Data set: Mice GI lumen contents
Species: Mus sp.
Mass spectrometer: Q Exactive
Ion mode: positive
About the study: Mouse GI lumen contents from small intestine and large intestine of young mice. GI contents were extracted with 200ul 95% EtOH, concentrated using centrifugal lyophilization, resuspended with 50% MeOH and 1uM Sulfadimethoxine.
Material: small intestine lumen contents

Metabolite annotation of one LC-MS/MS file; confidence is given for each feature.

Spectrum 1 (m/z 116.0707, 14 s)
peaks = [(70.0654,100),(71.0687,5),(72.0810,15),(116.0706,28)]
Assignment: Ion formula C5H10NO2+; adduct and structure open. Possibly formed in the source. Confidence 1.00.

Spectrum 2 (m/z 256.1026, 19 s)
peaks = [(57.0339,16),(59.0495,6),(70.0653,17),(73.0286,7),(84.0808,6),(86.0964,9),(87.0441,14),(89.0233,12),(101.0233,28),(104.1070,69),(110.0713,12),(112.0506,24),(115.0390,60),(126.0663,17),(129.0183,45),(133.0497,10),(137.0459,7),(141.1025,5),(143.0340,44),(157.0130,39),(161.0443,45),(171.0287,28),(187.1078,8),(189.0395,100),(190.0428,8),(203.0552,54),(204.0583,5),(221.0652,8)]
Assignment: Ion formula C8H18NO8+; adduct and structure open. Confidence 0.99.

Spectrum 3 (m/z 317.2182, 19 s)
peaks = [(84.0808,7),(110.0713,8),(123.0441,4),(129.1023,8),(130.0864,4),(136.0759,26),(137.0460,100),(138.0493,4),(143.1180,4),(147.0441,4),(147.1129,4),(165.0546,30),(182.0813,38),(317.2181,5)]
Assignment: Main product ions: 165.0546 C9H9O3+, 137.0460 C5H5N4O+. Likely formula C14H28N4O4 ([M+H]+, ion C14H29N4O4+). Confidence 0.96.
Chance of each structure for C14H28N4O4 [M+H]+: glycylisoleucyllysine, CCC(C)C(NC(=O)CN)C(=O)NC(CCCCN)C(=O)O: 0.06; leucylglycyllysine, CC(C)CC(N)C(=O)NCC(=O)NC(CCCCN)C(=O)O: 0.03; isoleucylglycyllysine, CCC(C)C(N)C(=O)NCC(=O)NC(CCCCN)C(=O)O: 0.03; none of these: 0.88

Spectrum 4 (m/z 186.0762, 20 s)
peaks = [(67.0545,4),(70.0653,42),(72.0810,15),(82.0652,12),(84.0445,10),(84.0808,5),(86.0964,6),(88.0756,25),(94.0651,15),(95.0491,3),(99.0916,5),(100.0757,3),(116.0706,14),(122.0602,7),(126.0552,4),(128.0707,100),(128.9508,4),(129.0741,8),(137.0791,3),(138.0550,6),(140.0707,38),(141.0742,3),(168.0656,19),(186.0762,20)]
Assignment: Likely formula C8H11NO4 ([M+H]+, ion C8H12NO4+). Confidence 0.82.
Chance of each structure for C8H11NO4 [M+H]+: 1-(2-oxopropanoyl)pyrrolidine-2-carboxylic acid, CC(=O)C(=O)N1CCCC1C(=O)O: 0.10; 3-hydroxy-2-(pent-4-ynoylamino)propanoic acid, C#CCCC(=O)NC(CO)C(=O)O: 0.05; none of these: 0.85

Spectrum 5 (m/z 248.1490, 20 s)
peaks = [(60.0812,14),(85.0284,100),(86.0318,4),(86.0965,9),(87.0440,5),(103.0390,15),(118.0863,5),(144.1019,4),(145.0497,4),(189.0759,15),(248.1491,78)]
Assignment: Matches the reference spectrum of CAR 4:0;O: C11H21NO5, ion [M+H]+.
